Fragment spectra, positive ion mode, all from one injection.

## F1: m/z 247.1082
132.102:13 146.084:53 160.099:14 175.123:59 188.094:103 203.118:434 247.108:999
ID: C13H15N2O3+; most likely C13H14N2O3 as [M+H]+. No structure assigned. (p = 0.97). RT 147 s.
Ranked candidates for C13H14N2O3 [M+H]+: 0.19 CCC1(O)C(=O)OCc2cn3cc(C)nc3cc21 (in silico) | 0.81 something else

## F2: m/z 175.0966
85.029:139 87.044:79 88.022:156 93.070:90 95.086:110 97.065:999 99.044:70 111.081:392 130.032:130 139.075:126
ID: The ion is C8H15O4+. (p = 0.99). RT 148 s.

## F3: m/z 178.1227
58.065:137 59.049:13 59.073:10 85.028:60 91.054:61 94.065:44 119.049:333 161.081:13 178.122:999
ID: The ion is C11H16NO+. (p = 1.00). RT 141 s.
Ranked candidates for C11H16NO [M]+: 0.30 (3-formylphenyl)methyl-trimethylazanium, C[N+](C)(C)Cc1cccc(C=O)c1 | 0.27 (2-formylphenyl)methyl-trimethylazanium, C[N+](C)(C)Cc1ccccc1C=O | 0.16 trimethyl(phenacyl)azanium, C[N+](C)(C)CC(=O)c1ccccc1 | 0.04 (4-formylphenyl)methyl-trimethylazanium, C[N+](C)(C)Cc1ccc(C=O)cc1 | 0.23 something else

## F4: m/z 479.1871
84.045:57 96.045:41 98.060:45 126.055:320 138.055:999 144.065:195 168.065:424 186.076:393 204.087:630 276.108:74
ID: The ion is C19H31N2O12+. Likely class: Organooxygen compounds. (p = 1.00). RT 147 s.

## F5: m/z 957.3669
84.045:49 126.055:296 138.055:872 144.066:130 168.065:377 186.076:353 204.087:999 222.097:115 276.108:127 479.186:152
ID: The ion is C38H61N4O24+. Likely class: Organooxygen compounds. (p = 0.90). RT 150 s.
Ranked candidates: 0.27 CC(=O)NC1C(OC2C(CO)OC(OC3C(CO)OC(OC4C5COC(O5)C(NC(C)=O)C4OC(C)C(=O)O)C(NC(C)=O)C3O)C(NC(C)=O)C2OC(C)C(=O)O)OC(CO)C(O)C1O as [M+H]+ | 0.11 opyranose, CC(=O)NC1C(OC2C(CO)OC(OC3C(CO)OC(OC4C(CO)OC(O)C(NC(C)=O)C4OC(C)C(=O)O)C(NC(C)=O)C3O)C(NC(C)=O)C2OC(C)C(=O)O)OC(CO)C(O)C1O as [M+H-H2O]+ | 0.08 CC(=O)NC1C(O)OC(CO)C(OC2OC(CO)C(OC3OC(CO)C(OC4OC(CO)C(O)C(OC(C)C(=O)O)C4NC(C)=O)C(O)C3NC(C)=O)C(OC(C)C(=O)O)C2NC(C)=O)C1O as [M+H-H2O]+ | 0.54 something else

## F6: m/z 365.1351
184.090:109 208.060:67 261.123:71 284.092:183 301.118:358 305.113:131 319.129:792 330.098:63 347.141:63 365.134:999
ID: C17H21N2O7+; most likely C17H20N2O7 as [M+H]+. No structure assigned. (p = 0.91). RT 157 s.

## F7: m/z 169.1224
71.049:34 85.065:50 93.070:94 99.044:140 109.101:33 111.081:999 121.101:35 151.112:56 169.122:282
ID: The ion is C10H17O2+. (p = 1.00). RT 156 s.

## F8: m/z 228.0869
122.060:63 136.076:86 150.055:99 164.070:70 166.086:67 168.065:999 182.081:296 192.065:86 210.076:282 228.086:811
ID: The ion is C10H14NO5+. (p = 1.00). RT 160 s.

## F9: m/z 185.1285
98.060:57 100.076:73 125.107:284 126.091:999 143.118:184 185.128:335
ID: The ion is C9H17N2O2+. Likely class: Pyrrolidines. (p = 1.00). RT 153 s.

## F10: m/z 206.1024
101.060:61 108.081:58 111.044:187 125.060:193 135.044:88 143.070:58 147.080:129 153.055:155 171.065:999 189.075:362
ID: C8H16NO5+; most likely C8H12O5 as [M+NH4]+. No structure assigned. (p = 0.94). RT 151 s.

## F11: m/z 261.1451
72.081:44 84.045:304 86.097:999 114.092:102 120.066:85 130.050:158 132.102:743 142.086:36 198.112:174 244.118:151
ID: Level 2: gamma-Glutamylleucine | C11H20N2O5 | [M+H]+ | O=C(CCC(N)C(=O)O)NC(CC(C)C)C(=O)O Stereochemistry is not determined. Compound class: Organic acids and derivatives / Carboxylic acids and derivatives. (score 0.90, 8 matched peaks). RT 163 s.

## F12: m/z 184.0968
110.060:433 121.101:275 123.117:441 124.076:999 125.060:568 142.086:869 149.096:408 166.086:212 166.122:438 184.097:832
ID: The ion is C9H14NO3+. (p = 0.99). RT 144 s.

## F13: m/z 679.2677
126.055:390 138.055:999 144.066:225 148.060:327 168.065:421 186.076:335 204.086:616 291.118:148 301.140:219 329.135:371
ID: (NAG)(anNAM)-Ae, C27H42N4O16, [M+H]+, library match (level 2). SMILES CC(=O)NC1C(OC2C3COC(O3)C(NC(C)=O)C2OC(C)C(=O)NC(C)C(=O)NC(CCC(=O)O)C(=O)O)OC(CO)C(O)C1O. Compound class: Carboxylic acids and derivatives. RT 160 s.

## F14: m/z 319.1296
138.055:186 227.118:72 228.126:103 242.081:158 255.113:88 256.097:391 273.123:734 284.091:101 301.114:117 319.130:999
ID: The ion is C16H19N2O5+. (p = 1.00). RT 165 s.

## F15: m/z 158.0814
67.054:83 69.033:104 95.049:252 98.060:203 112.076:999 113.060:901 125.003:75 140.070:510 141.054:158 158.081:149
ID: The ion is C7H12NO3+. (p = 1.00). RT 146 s.

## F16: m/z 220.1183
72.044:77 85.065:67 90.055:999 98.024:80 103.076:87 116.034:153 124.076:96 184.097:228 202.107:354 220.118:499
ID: [M+H]+, C9H17NO5, CC(C)(CO)C(O)C(=O)NCCC(=O)O, pantothenic acid [level 2]. Belongs to Organic oxygen compounds / Organooxygen compounds. RT 141 s.

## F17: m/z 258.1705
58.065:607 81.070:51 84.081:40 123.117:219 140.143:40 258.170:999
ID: C13H24NO4+; most likely C13H23NO4 as [M+H]+. No structure assigned. (p = 0.99). RT 150 s.
Ranked candidates for C13H23NO4 [M+H]+: 0.39 4-oxo-4-(2,2,6,6-tetramethylpiperidin-4-yl)oxybutanoic acid, CC1(C)CC(OC(=O)CCC(=O)O)CC(C)(C)N1 | 0.07 COC(=O)CC(=O)OC1CC(C)(C)NC(C)(C)C1 | 0.54 something else

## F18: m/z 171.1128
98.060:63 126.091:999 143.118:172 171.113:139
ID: The ion is C8H15N2O2+. (p = 1.00). RT 142 s.
Ranked candidates for C8H14N2O2 [M+H]+: 0.10 Levetiracetam, CCC(C(N)=O)N1CCCC1=O | 0.03 N-(3-formamidopropyl)but-2-enamide, CC=CC(=O)NCCCNC=O | 0.87 something else

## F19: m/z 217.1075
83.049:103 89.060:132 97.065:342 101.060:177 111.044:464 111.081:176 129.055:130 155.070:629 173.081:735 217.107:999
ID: The ion is C10H17O5+. (p = 0.99). RT 144 s.

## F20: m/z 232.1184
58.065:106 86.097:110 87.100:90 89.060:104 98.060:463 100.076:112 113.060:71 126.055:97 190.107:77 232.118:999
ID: The ion is C10H18NO5+. (p = 0.99). RT 154 s.

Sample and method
Species named by the depositors: Cyanobacteria
Acquired on: Q Exactive
Preparation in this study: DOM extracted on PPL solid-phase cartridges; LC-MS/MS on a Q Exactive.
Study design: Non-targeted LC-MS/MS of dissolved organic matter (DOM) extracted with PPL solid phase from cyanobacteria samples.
Material: dissolved organic matter PPL extract
Extract: PPL solid phase extraction
Study: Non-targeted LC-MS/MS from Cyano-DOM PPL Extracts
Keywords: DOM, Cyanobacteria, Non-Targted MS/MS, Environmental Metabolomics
